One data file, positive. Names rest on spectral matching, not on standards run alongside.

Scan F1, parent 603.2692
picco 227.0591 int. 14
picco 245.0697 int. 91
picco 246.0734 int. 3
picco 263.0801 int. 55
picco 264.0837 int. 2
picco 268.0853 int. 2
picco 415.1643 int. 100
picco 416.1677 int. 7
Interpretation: Unassigned. Retention 2.8 min.

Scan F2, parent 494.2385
picco 107.0492 int. 100 (C7H7O+)
picco 108.0525 int. 3
picco 121.0648 int. 2 (C8H9O+)
picco 133.0648 int. 69 (C9H9O+)
picco 134.0681 int. 2
picco 149.0598 int. 8 (C9H9O2+)
picco 165.0911 int. 4 (C10H13O2+)
picco 177.0911 int. 11 (C11H13O2+)
picco 191.1067 int. 12 (C12H15O2+)
picco 297.1480 int. 16 (C19H21O3+)
picco 315.1584 int. 4 (C19H23O4+)
Interpretation: Level 2: 1,7-bis(4-hydroxyphenyl)-5-[(2R,3R,4S,5S,6R)-3,4,5-trihydroxy-6-(hydroxymethyl)oxan-2-yl]oxyheptan-3-one | C25H32O9 | [M+NH4]+ | O=C(CCc1ccc(O)cc1)CC(CCc1ccc(O)cc1)OC1OC(CO)C(O)C(O)C1O Isomers are not excluded. Retention 2.9 min.

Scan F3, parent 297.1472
picco 105.0700 int. 5 (C8H9+)
picco 107.0492 int. 48 (C7H7O+)
picco 133.0648 int. 100 (C9H9O+)
picco 133.1009 int. 3
picco 134.0681 int. 4
picco 175.1118 int. 4
picco 177.0911 int. 5 (C11H13O2+)
picco 191.1067 int. 7 (C12H15O2+)
picco 211.0756 int. 4 (C14H11O2+)
picco 223.0759 int. 3
picco 237.0911 int. 11 (C16H13O2+)
picco 261.1269 int. 5 (C19H17O+)
picco 261.1846 int. 4
picco 279.1370 int. 10 (C19H19O2+)
Interpretation: The ion is C19H21O3+. May be an in-source fragment of F2. Retention 2.9 min.

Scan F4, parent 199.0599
picco 74.0967 int. 3
picco 95.0492 int. 25 (C6H7O+)
picco 121.1013 int. 3
picco 123.0441 int. 17 (C7H7O2+)
picco 125.0232 int. 2 (C6H5O3+)
picco 140.0468 int. 100 (C7H8O3+•)
picco 154.1227 int. 2
picco 155.0703 int. 23 (C8H11O3+)
picco 167.0340 int. 2 (C8H7O4+)
picco 180.1383 int. 6
picco 181.0497 int. 6 (C9H9O4+)
Interpretation: [M+H]+, C9H10O5, COc1cc(C(=O)O)cc(OC)c1O, Syringic acid [level 2]. Retention 2.9 min.

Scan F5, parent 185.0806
picco 72.0811 int. 10
picco 73.0844 int. 6
picco 84.9599 int. 36
picco 102.9704 int. 9
picco 107.0857 int. 6 (C8H11+)
picco 110.0363 int. 5
picco 121.1013 int. 5
picco 125.0598 int. 40 (C7H9O2+)
picco 143.9969 int. 8
picco 153.0548 int. 100 (C8H9O3+)
picco 154.0627 int. 28 (C8H10O3+•)
picco 162.0076 int. 7
picco 170.0575 int. 5
picco 185.0810 int. 38 (C9H13O4+ (precursor))
Interpretation: C9H13O4+; most likely C9H12O4 as [M+H]+. No structure assigned. Retention 2.9 min.
Candidates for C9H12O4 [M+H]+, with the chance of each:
  3,4,5-Trimethoxyphenol, COc1cc(O)cc(OC)c1OC 0.19
  2,4,5-trimethoxyphenol, COc1cc(OC)c(OC)cc1O 0.09
  2,3,5-trimethoxyphenol, COc1cc(O)c(OC)c(OC)c1 0.06
  something else 0.66

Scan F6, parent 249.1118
picco 95.0856 int. 6 (C7H11+)
picco 111.0804 int. 6 (C7H11O+)
picco 129.0698 int. 7 (C10H9+)
picco 131.0856 int. 15 (C10H11+)
picco 145.1011 int. 5 (C11H13+)
picco 159.0806 int. 24 (C11H11O+)
picco 161.0961 int. 9 (C11H13O+)
picco 187.0754 int. 18 (C12H11O2+)
picco 189.0911 int. 12 (C12H13O2+)
picco 189.1273 int. 5
picco 191.1061 int. 6 (C12H15O2+)
picco 204.0779 int. 10 (C12H12O3+•)
picco 231.1015 int. 8 (C14H15O3+)
picco 249.1121 int. 100 (C14H17O4+ (precursor))
Interpretation: The ion is C14H17O4+. Retention 2.9 min.

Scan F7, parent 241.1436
picco 95.0856 int. 91 (C7H11+)
picco 99.0441 int. 49 (C5H7O2+)
picco 101.0598 int. 65 (C5H9O2+)
picco 121.1012 int. 100
picco 123.0805 int. 23
picco 125.0961 int. 61
picco 129.0547 int. 38 (C6H9O3+)
picco 137.0961 int. 34 (C9H13O+)
picco 139.1118 int. 45 (C9H15O+)
picco 163.1119 int. 48 (C11H15O+)
picco 181.1224 int. 81 (C11H17O2+)
picco 205.1227 int. 25 (C13H17O2+)
picco 223.1332 int. 31 (C13H19O3+)
picco 223.1688 int. 22
Interpretation: The ion is C13H21O4+. Retention 2.9 min.

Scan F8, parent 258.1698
picco 95.0856 int. 100 (C7H11+)
picco 101.0598 int. 38 (C5H9O2+)
picco 119.0856 int. 11 (C9H11+)
picco 121.1012 int. 60
picco 129.0546 int. 40 (C6H9O3+)
picco 139.1118 int. 27 (C9H15O+)
picco 163.1118 int. 33 (C11H15O+)
picco 165.0912 int. 12 (C10H13O2+)
picco 181.1223 int. 72 (C11H17O2+)
picco 183.1017 int. 24 (C10H15O3+)
picco 205.1227 int. 24 (C13H17O2+)
picco 223.1330 int. 42 (C13H19O3+)
picco 235.0919 int. 9
picco 241.1435 int. 69 (C13H21O4+)
Interpretation: The ion is C13H24NO4+. Retention 2.9 min.

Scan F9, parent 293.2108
picco 93.0700 int. 31 (C7H9+)
picco 95.0856 int. 40 (C7H11+)
picco 99.0441 int. 55 (C5H7O2+)
picco 107.0856 int. 38 (C8H11+)
picco 109.0649 int. 34 (C7H9O+)
picco 119.0856 int. 25 (C9H11+)
picco 123.0805 int. 29
picco 133.1012 int. 25
picco 135.0805 int. 55
picco 151.0391 int. 33 (C8H7O3+)
picco 153.0911 int. 100 (C9H13O2+)
picco 193.1225 int. 43 (C12H17O2+)
picco 211.1330 int. 75 (C12H19O3+)
picco 237.0912 int. 68
Interpretation: The ion is C18H29O3+. Retention 2.9 min.

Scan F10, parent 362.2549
picco 59.0497 int. 100 (C3H7O+)
picco 81.0702 int. 58 (C6H9+)
picco 93.0699 int. 41 (C7H9+)
picco 95.0492 int. 59 (C6H7O+)
picco 99.0441 int. 49 (C5H7O2+)
picco 107.0856 int. 80 (C8H11+)
picco 109.0649 int. 53 (C7H9O+)
picco 123.0805 int. 42
picco 125.0962 int. 97
picco 137.0961 int. 37 (C9H13O+)
picco 143.1068 int. 39 (C8H15O2+)
picco 167.0705 int. 51 (C9H11O3+)
picco 291.1952 int. 95 (C18H27O3+)
picco 309.2051 int. 75 (C18H29O4+)
Interpretation: C18H36NO6+; most likely C18H32O6 as [M+NH4]+. No structure assigned. Retention 3.0 min.
Candidates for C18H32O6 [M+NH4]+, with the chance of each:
  delta14-10-PhytoF, CCC(O)C=CC1OC(C(O)CCCCCCCC(=O)O)CC1O 0.06
  delta14-9-PhytoF, CCC(O)C=CC(O)C1CC(O)C(CCCCCCCC(=O)O)O1 0.05
  FA 18:2+4O, CCC(O)C1CC(O)C(C=CC(O)CCCCCCCC(=O)O)O1 0.04
  something else 0.85

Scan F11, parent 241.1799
picco 57.0704 int. 54 (C4H9+)
picco 81.0701 int. 31 (C6H9+)
picco 83.0493 int. 53 (C5H7O+)
picco 85.0650 int. 26 (C5H9O+)
picco 95.0856 int. 40 (C7H11+)
picco 99.0441 int. 54 (C5H7O2+)
picco 99.0805 int. 25 (C6H11O+)
picco 121.1012 int. 38
picco 123.0805 int. 53
picco 123.1169 int. 100 (C9H15+)
picco 125.0962 int. 69
picco 141.1274 int. 30 (C9H17O+)
picco 165.1275 int. 34 (C11H17O+)
picco 223.1693 int. 46 (C14H23O2+)
Interpretation: The ion is C14H25O3+. Retention 3.0 min.

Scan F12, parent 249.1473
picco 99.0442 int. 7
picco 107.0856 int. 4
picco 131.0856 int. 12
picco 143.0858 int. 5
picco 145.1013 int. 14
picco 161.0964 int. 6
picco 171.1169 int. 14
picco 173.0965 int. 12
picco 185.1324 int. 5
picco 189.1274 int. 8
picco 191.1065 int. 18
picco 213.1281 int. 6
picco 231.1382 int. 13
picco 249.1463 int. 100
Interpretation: No confident match or formula. Retention 3.0 min.

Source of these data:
Sample origin: Homo sapiens
Acquired on: Q Exactive
Clinical group: healthy
Material: oral cavity
Method: C18 positive ESI, Q Exactive
Extract: ethanol-water (9:1)
Dataset: Amerindians UrbanizationGradient
